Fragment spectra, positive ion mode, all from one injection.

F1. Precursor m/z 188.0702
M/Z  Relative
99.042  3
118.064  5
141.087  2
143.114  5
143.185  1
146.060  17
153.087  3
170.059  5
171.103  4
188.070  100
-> Composition C11H10NO2+; not identified further. Retention 0.9 min.
Peaks:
m/z 188.070 precursor
m/z 170.059 C11H8NO+ (H2O lost)
m/z 146.060 C9H8NO+ (C2H2O lost)
m/z 118.064 C8H8N+ (C3H2O2 lost)

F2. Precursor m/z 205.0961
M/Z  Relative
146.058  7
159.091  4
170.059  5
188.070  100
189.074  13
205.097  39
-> Composition C11H13N2O2+; not identified further. Class: Indoles and derivatives. Retention 1.4 min.
Peaks:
m/z 205.097 precursor
m/z 188.070 C11H10NO2+ (NH3 lost)
m/z 170.059 C11H8NO+ (H2O + NH3 lost)
m/z 159.091 C10H11N2+ (CH2O2 lost)

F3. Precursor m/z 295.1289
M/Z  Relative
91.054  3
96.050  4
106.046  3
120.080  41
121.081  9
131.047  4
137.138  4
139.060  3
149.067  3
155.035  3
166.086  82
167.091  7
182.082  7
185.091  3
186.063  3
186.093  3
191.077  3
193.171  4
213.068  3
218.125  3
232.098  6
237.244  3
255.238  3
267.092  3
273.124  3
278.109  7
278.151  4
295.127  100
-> Level 3: C14H18N2O5 | [M+H]+ | Glutamylphenylalanine or isomer | NC(CCC(=O)NC(Cc1ccccc1)C(=O)O)C(=O)O. Class: Carboxylic acids and derivatives. Retention 1.9 min.
Peaks:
m/z 295.127 precursor
m/z 232.098 C13H14NO3+ (CH5NO2 lost)
m/z 166.086 C9H12NO2+
m/z 120.080 C8H10N+

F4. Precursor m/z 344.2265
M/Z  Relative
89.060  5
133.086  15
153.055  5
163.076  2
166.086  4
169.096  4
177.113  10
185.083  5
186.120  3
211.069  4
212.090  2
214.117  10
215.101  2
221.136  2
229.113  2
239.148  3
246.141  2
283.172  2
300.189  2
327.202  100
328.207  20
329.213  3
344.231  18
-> [M+NH4]+ of C14H30O8: heptaethylene glycol, OCCOCCOCCOCCOCCOCCOCCO. Class: Organooxygen compounds. Retention 2.3 min.
Candidates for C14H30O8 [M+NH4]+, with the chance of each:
heptaethylene glycol, OCCOCCOCCOCCOCCOCCOCCO, p=93%
none of these, p=7%
Peaks:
m/z 344.231 precursor
m/z 327.202 C14H31O8+ (NH3 lost)
m/z 153.055 C8H9O3+
m/z 133.086 C6H13O3+ (piece *CCOCCOCCO)
m/z 89.060 C4H9O2+ (piece *CCOCCO)

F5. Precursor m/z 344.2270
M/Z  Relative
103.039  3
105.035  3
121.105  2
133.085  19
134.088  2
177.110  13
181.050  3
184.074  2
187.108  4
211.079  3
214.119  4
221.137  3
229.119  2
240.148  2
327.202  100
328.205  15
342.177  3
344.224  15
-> [M+NH4]+ of C14H30O8: heptaethylene glycol, OCCOCCOCCOCCOCCOCCOCCO. Class: Organooxygen compounds. Retention 2.3 min.
Candidates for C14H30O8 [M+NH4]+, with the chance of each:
heptaethylene glycol, OCCOCCOCCOCCOCCOCCOCCO, p=91%
none of these, p=9%
Peaks:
m/z 344.224 precursor
m/z 327.202 C14H31O8+ (NH3 lost)
m/z 177.110 C8H17O4+ (piece *CCOCCOCCOCCO)
m/z 133.085 C6H13O3+ (piece *CCOCCOCCO)

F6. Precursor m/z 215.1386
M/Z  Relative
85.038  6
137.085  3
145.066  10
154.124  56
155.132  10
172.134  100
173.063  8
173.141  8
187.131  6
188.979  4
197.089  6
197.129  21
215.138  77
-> Best ion formula, uncertain: C10H19N2O3+. Retention 2.6 min.
Peaks:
m/z 215.138 precursor
m/z 197.129 C10H17N2O2+ (H2O lost)
m/z 172.134 C9H18NO2+ (HNCO lost)
m/z 154.124 C9H16NO+ (CH3NO2 lost)

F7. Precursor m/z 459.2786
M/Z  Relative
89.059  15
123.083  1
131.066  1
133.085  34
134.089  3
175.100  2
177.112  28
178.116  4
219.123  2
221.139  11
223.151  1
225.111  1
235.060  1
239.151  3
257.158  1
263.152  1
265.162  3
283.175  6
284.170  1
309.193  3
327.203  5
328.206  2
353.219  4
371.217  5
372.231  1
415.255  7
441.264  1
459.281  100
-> Tentative: decaethylene glycol (C20H42O11, [M+H]+), OCCOCCOCCOCCOCCOCCOCCOCCOCCOCCO, or a close isomer. Class: Organic oxygen compounds > Organooxygen compounds. Retention 2.7 min.
Peaks:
m/z 459.281 precursor
m/z 415.255 C18H39O10+ (C2H4O lost)
m/z 353.219 C16H33O8+
m/z 327.203 C14H31O8+
m/z 309.193 C14H29O7+
m/z 283.175 C12H27O7+
m/z 265.162 C12H25O6+
m/z 221.139 C10H21O5+
m/z 219.123 C10H19O5+
m/z 177.112 C8H17O4+
m/z 133.085 C6H13O3+
m/z 89.059 C4H9O2+

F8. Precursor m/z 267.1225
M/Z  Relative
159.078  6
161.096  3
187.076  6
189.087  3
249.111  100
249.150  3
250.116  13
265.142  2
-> Composition C14H19O5+; not identified further. Possibly formed in the source. Retention 2.7 min.
Peaks:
m/z 249.111 C14H17O4+ (H2O lost)
m/z 187.076 C12H11O2+ (C2H8O3 lost)

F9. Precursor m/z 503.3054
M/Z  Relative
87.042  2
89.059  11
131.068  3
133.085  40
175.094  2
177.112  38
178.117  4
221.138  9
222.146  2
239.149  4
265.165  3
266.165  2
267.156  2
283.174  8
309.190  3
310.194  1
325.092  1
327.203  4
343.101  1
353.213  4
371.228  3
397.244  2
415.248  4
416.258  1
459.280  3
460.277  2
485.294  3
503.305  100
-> [M+H]+ of C22H46O12. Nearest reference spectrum undecaethylene glycol, OCCOCCOCCOCCOCCOCCOCCOCCOCCOCCOCCO; the fit is partial, so an isomer is as likely. Compound class: Organooxygen compounds. Retention 2.8 min.
Peaks:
m/z 503.305 precursor
m/z 327.203 C14H31O8+
m/z 283.174 C12H27O7+
m/z 265.165 C12H25O6+
m/z 239.149 C10H23O6+
m/z 221.138 C10H21O5+
m/z 177.112 C8H17O4+
m/z 133.085 C6H13O3+
m/z 89.059 C4H9O2+

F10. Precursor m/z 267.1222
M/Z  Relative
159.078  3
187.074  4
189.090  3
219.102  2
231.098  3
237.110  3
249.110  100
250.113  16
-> Likely formula C14H18O5 ([M+H]+, ion C14H19O5+). Retention 2.9 min.
Peaks:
m/z 249.110 C14H17O4+ (H2O lost)

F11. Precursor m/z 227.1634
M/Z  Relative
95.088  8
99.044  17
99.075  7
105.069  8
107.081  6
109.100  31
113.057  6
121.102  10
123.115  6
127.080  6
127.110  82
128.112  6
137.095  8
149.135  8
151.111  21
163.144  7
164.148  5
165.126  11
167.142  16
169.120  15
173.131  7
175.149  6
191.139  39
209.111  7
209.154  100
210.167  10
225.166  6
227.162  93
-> Likely formula C13H22O3 ([M+H]+, ion C13H23O3+). Retention 2.9 min.
Peaks:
m/z 227.162 precursor
m/z 209.154 C13H21O2+ (H2O lost)
m/z 167.142 C11H19O+ (C2H4O2 lost)
m/z 151.111 C10H15O+ (C3H8O2 lost)
m/z 137.095 C9H13O+ (C4H10O2 lost)
m/z 127.110 C8H15O+
m/z 121.102 C9H13+
m/z 105.069 C8H9+
m/z 99.044 C5H7O2+

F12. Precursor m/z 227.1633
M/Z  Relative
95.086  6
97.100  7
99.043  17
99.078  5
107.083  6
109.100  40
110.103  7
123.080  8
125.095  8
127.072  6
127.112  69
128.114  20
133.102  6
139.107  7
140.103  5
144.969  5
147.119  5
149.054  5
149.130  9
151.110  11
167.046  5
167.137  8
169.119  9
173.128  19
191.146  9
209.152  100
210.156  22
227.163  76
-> Likely formula C13H22O3 ([M+H]+, ion C13H23O3+). Retention 3.0 min.
Candidates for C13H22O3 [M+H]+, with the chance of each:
6,6-dimethyl-2,5,10-undecanetrione, CC(=O)CCCC(C)(C)C(=O)CCC(C)=O, p=24%
none of these, p=76%
Peaks:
m/z 227.163 precursor
m/z 209.152 C13H21O2+ (H2O lost)
m/z 133.102 C10H13+ (C3H10O3 lost)
m/z 127.112 C8H15O+
m/z 125.095 C8H13O+
m/z 123.080 C8H11O+
m/z 109.100 C8H13+
m/z 99.043 C5H7O2+
m/z 97.100 C7H13+
m/z 95.086 C7H11+

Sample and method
Organism or sample type: Homo sapiens
Acquired on: maXis
Preparation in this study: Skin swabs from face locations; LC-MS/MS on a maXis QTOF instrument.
This injection: treatment: Colgate facial cleanser; time: day 1, 4 hours after first use; material: facial skin swab
Title: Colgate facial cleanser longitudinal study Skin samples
Keywords: Facial cleanser, skin, temporal
